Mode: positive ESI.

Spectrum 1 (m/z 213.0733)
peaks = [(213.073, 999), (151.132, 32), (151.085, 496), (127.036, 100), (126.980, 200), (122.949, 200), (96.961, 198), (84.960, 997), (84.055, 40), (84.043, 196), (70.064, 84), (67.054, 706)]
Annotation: Not annotated. It comes off at 205 s.

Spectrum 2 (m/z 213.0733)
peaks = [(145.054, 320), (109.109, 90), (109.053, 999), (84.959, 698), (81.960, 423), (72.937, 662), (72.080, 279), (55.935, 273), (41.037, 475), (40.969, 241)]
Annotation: No confident match or formula. It comes off at 205 s.

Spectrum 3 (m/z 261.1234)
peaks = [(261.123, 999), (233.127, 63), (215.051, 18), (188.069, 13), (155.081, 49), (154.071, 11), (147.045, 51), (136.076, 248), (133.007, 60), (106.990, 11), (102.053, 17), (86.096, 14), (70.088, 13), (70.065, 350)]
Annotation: cyclo(tyrosyl-prolyl), O=C1NC(Cc2ccc(O)cc2)C(=O)N2CCCC12 or a close isomer (C14H16N2O3, [M+H]+). Class: Carboxylic acids and derivatives. (p = 0.95). It comes off at 205 s.
Structure candidates for C14H16N2O3 [M+H]+, most likely first: cyclo(tyrosyl-prolyl), O=C1NC(Cc2ccc(O)cc2)C(=O)N2CCCC12 95% | other 5%
Fragment ions: 261.123 C14H17N2O3+ precursor | 233.127 C13H17N2O2+ | 155.081 C7H11N2O2+ | 136.076 C8H10NO+ | 70.065 C4H8N+

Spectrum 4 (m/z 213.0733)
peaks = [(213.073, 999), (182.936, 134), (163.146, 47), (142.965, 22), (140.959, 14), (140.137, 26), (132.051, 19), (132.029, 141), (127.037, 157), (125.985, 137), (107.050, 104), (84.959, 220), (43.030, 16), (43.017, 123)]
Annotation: No confident match or formula. It comes off at 207 s.

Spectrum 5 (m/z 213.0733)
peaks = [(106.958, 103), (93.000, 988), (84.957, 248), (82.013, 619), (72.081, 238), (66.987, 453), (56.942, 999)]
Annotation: No annotation. It comes off at 207 s.

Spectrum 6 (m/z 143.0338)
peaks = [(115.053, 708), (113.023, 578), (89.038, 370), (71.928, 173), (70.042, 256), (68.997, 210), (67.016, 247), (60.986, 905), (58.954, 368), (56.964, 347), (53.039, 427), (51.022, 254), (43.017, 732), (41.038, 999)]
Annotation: Composition C6H7O4+; not identified further. (p = 0.99). It comes off at 209 s.
Fragment ions: 113.023 C5H5O3+ | 68.997 C3HO2+ | 53.039 C4H5+ | 51.022 C4H3+ | 43.017 C2H3O+ | 41.038 C3H5+

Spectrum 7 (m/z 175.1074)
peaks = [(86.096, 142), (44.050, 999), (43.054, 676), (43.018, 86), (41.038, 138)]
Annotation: C7H15N2O3+; most likely C7H14N2O3 as [M+H]+. No structure assigned. (p = 0.99). It comes off at 215 s.
Structure candidates for C7H14N2O3 [M+H]+, most likely first: CC(C)CC(NC(N)=O)C(=O)O 12% | carbamoyl (2S)-2-amino-4-methylpentanoate, CC(C)CC(N)C(=O)OC(N)=O 6% | other 82%
Fragment ions: 86.096 C5H12N+ | 44.050 C2H6N+ | 43.054 C3H7+ | 43.018 C2H3O+ | 41.038 C3H5+

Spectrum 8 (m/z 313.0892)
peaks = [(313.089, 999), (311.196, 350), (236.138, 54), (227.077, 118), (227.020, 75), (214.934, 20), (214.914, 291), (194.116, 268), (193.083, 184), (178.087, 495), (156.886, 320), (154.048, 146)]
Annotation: Unassigned. It comes off at 217 s.

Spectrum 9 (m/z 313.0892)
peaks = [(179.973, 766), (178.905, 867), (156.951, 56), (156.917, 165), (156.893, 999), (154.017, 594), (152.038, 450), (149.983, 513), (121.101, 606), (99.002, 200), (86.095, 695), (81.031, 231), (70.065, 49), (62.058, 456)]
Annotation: No annotation. It comes off at 217 s.

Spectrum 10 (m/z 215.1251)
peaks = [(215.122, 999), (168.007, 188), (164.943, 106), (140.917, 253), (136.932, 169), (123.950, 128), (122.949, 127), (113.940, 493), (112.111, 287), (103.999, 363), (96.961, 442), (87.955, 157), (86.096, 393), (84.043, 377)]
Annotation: No annotation. It comes off at 218 s.

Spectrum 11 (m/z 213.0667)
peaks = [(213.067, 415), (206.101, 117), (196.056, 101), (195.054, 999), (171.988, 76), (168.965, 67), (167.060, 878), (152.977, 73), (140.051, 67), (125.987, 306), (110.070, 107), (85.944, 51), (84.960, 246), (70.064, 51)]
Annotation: No annotation. It comes off at 222 s.

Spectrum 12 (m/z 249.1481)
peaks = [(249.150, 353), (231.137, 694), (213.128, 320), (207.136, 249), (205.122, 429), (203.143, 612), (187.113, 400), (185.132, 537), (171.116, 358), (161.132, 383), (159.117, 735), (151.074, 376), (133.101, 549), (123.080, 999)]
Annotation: Composition C15H21O3+; not identified further. (p = 1.00). It comes off at 222 s.
Fragment ions: 249.150 C15H21O3+ precursor | 231.137 C15H19O2+ | 205.122 C13H17O2+ | 203.143 C14H19O+ | 185.132 C14H17+ | 171.116 C13H15+ | 161.132 C12H17+ | 159.117 C12H15+ | 151.074 C9H11O2+ | 133.101 C10H13+ | 123.080 C8H11O+

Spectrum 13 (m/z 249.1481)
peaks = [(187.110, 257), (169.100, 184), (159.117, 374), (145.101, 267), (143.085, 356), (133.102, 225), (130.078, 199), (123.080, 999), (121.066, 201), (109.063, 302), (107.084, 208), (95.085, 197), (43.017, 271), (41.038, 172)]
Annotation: Composition C15H21O3+; not identified further. (p = 1.00). It comes off at 222 s.
Fragment ions: 187.110 C13H15O+ | 169.100 C13H13+ | 159.117 C12H15+ | 145.101 C11H13+ | 143.085 C11H11+ | 133.102 C10H13+ | 130.078 C10H10+• | 123.080 C8H11O+ | 95.085 C7H11+ | 41.038 C3H5+

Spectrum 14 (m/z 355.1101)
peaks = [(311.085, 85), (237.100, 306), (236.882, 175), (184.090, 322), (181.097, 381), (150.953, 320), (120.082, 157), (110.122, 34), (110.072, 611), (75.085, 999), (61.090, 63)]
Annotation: No annotation. It comes off at 225 s.

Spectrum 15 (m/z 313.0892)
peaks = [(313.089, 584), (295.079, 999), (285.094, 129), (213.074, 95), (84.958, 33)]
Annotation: C12H18NaO8+; most likely C12H18O8 as [M+Na]+. No structure assigned. (p = 0.96). It comes off at 253 s.
Fragment ions: 313.089 C12H18NaO8+ precursor | 295.079 C12H16NaO7+ | 285.094 C11H18NaO7+ | 213.074 C8H14NaO5+

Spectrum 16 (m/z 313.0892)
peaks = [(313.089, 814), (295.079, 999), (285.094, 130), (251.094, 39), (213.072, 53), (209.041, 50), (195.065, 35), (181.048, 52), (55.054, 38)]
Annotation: C12H18NaO8+; most likely C12H18O8 as [M+Na]+. No structure assigned. (p = 0.95). It comes off at 254 s.
Fragment ions: 313.089 C12H18NaO8+ precursor | 295.079 C12H16NaO7+ | 285.094 C11H18NaO7+ | 213.072 C8H14NaO5+ | 209.041 C8H10NaO5+

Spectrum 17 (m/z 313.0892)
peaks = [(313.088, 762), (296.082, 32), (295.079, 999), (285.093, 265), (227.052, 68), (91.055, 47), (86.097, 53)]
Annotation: C12H18NaO8+; most likely C12H18O8 as [M+Na]+. No structure assigned. (p = 0.95). It comes off at 258 s.
Fragment ions: 313.088 C12H18NaO8+ precursor | 295.079 C12H16NaO7+ | 227.052 C8H12NaO6+ | 91.055 C7H7+

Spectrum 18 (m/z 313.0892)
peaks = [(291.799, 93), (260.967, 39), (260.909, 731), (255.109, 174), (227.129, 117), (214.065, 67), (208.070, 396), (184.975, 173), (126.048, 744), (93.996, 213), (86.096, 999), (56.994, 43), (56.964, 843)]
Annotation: Not annotated. It comes off at 261 s.

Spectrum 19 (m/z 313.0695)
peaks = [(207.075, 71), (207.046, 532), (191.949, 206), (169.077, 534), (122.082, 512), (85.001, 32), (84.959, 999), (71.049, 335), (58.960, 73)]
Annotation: No annotation. It comes off at 278 s.

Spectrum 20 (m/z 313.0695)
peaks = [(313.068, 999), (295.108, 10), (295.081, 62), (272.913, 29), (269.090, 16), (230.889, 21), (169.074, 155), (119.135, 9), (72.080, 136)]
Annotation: Unknown. It comes off at 282 s.

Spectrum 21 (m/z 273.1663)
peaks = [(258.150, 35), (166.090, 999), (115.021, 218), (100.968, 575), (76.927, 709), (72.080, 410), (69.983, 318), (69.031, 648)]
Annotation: Unassigned. It comes off at 287 s.

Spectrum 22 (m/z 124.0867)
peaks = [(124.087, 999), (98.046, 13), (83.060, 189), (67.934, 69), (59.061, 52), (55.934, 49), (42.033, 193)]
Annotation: Composition C6H10N3+; not identified further. (p = 1.00). It comes off at 291 s.
Fragment ions: 124.087 C6H10N3+ precursor | 83.060 C4H7N2+ | 59.061 C2H7N2+ | 42.033 C2H4N+

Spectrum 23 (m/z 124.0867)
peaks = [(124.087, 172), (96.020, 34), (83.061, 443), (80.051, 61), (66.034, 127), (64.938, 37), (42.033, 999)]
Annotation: Composition C6H10N3+; not identified further. (p = 0.98). It comes off at 291 s.
Fragment ions: 124.087 C6H10N3+ precursor | 83.061 C4H7N2+ | 66.034 C4H4N+ | 42.033 C2H4N+

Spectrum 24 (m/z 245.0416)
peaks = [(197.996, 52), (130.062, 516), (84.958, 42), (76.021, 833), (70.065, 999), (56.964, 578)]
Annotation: No annotation. It comes off at 292 s.

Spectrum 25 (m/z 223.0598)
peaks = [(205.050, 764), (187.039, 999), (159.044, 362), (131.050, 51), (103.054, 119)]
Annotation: C11H11O5+; most likely C11H10O5 as [M+H]+. No structure assigned. (p = 0.99). It comes off at 293 s.
Structure candidates for C11H10O5 [M+H]+, most likely first: Ochratoxin beta, CC1Cc2ccc(C(=O)O)c(O)c2C(=O)O1 13% | 2-Succinylbenzoate, O=C(O)CCC(=O)c1ccccc1C(=O)O 6% | CC1(O)Cc2c(C(=O)O)ccc(C(=O)O)c21 4% | 2-hydroxy-4-prop-2-enylbenzene-1,3-dicarboxylic acid, C=CCc1ccc(C(=O)O)c(O)c1C(=O)O 3% | 5-hydroxy-2,3-dihydro-1H-indene-4,6-dicarboxylic acid, O=C(O)c1cc2c(c(C(=O)O)c1O)CCC2 3% | other 71%
Fragment ions: 205.050 C11H9O4+ | 187.039 C11H7O3+ | 159.044 C10H7O2+ | 131.050 C9H7O+ | 103.054 C8H7+

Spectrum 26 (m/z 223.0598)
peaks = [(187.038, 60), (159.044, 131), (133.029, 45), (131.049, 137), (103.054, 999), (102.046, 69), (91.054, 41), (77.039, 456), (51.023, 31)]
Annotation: Composition C11H11O5+; not identified further. (p = 1.00). It comes off at 293 s.
Fragment ions: 187.038 C11H7O3+ | 159.044 C10H7O2+ | 131.049 C9H7O+ | 103.054 C8H7+ | 91.054 C7H7+ | 77.039 C6H5+

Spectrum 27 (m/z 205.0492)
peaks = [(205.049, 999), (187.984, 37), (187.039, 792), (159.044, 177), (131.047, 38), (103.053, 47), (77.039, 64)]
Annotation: Composition C11H9O4+; not identified further. (p = 1.00). It comes off at 293 s.
Fragment ions: 205.049 C11H9O4+ precursor | 187.039 C11H7O3+ | 159.044 C10H7O2+ | 103.053 C8H7+ | 77.039 C6H5+

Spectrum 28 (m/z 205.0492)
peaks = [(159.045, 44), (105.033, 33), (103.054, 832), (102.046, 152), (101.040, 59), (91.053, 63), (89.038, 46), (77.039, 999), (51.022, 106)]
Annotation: Composition C11H9O4+; not identified further. (p = 1.00). It comes off at 293 s.
Fragment ions: 103.054 C8H7+ | 102.046 C8H6+• | 91.053 C7H7+ | 89.038 C7H5+ | 77.039 C6H5+ | 51.022 C4H3+

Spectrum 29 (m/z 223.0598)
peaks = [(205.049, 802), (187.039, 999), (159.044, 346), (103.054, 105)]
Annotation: C11H11O5+; most likely C11H10O5 as [M+H]+. No structure assigned. (p = 0.99). It comes off at 295 s.
Structure candidates for C11H10O5 [M+H]+, most likely first: Ochratoxin beta, CC1Cc2ccc(C(=O)O)c(O)c2C(=O)O1 13% | 2-Succinylbenzoate, O=C(O)CCC(=O)c1ccccc1C(=O)O 6% | CC1(O)Cc2c(C(=O)O)ccc(C(=O)O)c21 4% | 2-hydroxy-4-prop-2-enylbenzene-1,3-dicarboxylic acid, C=CCc1ccc(C(=O)O)c(O)c1C(=O)O 3% | 5-hydroxy-2,3-dihydro-1H-indene-4,6-dicarboxylic acid, O=C(O)c1cc2c(c(C(=O)O)c1O)CCC2 3% | other 71%
Fragment ions: 205.049 C11H9O4+ | 187.039 C11H7O3+ | 159.044 C10H7O2+ | 103.054 C8H7+

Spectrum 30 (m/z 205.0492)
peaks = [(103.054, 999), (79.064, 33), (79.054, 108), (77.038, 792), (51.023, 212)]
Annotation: Composition C11H9O4+; not identified further. (p = 1.00). It comes off at 295 s.
Fragment ions: 103.054 C8H7+ | 77.038 C6H5+ | 51.023 C4H3+

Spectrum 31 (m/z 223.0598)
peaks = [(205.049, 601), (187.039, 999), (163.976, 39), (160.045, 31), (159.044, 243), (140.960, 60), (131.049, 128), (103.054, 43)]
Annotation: C11H11O5+; most likely C11H10O5 as [M+H]+. No structure assigned. (p = 0.99). It comes off at 296 s.
Structure candidates for C11H10O5 [M+H]+, most likely first: Ochratoxin beta, CC1Cc2ccc(C(=O)O)c(O)c2C(=O)O1 13% | 2-Succinylbenzoate, O=C(O)CCC(=O)c1ccccc1C(=O)O 6% | CC1(O)Cc2c(C(=O)O)ccc(C(=O)O)c21 4% | 2-hydroxy-4-prop-2-enylbenzene-1,3-dicarboxylic acid, C=CCc1ccc(C(=O)O)c(O)c1C(=O)O 3% | 5-hydroxy-2,3-dihydro-1H-indene-4,6-dicarboxylic acid, O=C(O)c1cc2c(c(C(=O)O)c1O)CCC2 3% | other 71%
Fragment ions: 205.049 C11H9O4+ | 187.039 C11H7O3+ | 159.044 C10H7O2+ | 131.049 C9H7O+ | 103.054 C8H7+

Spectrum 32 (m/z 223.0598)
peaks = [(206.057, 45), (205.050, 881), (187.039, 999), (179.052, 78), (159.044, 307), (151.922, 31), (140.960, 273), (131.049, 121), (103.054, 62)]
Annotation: C11H11O5+; most likely C11H10O5 as [M+H]+. No structure assigned. (p = 0.98). It comes off at 298 s.
Structure candidates for C11H10O5 [M+H]+, most likely first: Ochratoxin beta, CC1Cc2ccc(C(=O)O)c(O)c2C(=O)O1 13% | 2-Succinylbenzoate, O=C(O)CCC(=O)c1ccccc1C(=O)O 6% | CC1(O)Cc2c(C(=O)O)ccc(C(=O)O)c21 4% | 2-hydroxy-4-prop-2-enylbenzene-1,3-dicarboxylic acid, C=CCc1ccc(C(=O)O)c(O)c1C(=O)O 3% | 5-hydroxy-2,3-dihydro-1H-indene-4,6-dicarboxylic acid, O=C(O)c1cc2c(c(C(=O)O)c1O)CCC2 3% | other 71%
Fragment ions: 205.050 C11H9O4+ | 187.039 C11H7O3+ | 159.044 C10H7O2+ | 131.049 C9H7O+ | 103.054 C8H7+

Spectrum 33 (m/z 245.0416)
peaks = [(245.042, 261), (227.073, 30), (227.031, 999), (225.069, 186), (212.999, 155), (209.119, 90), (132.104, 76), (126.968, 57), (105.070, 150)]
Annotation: C11H10NaO5+; most likely C11H10O5 as [M+Na]+. No structure assigned. This ion alone may not settle the call. (p = 0.92). It comes off at 299 s.
Fragment ions: 245.042 C11H10NaO5+ precursor | 227.031 C11H8NaO4+ | 105.070 C8H9+

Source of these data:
Organism or sample type: Aspergillus section Flavi
Mass spectrometer: Agilent Quadrupole Time-of-Flight LC/MS
Time: 7 days
Medium: Czapek yeast agar (CYA)
Extract: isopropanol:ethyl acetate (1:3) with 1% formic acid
Material: agar culture plugs
Dataset: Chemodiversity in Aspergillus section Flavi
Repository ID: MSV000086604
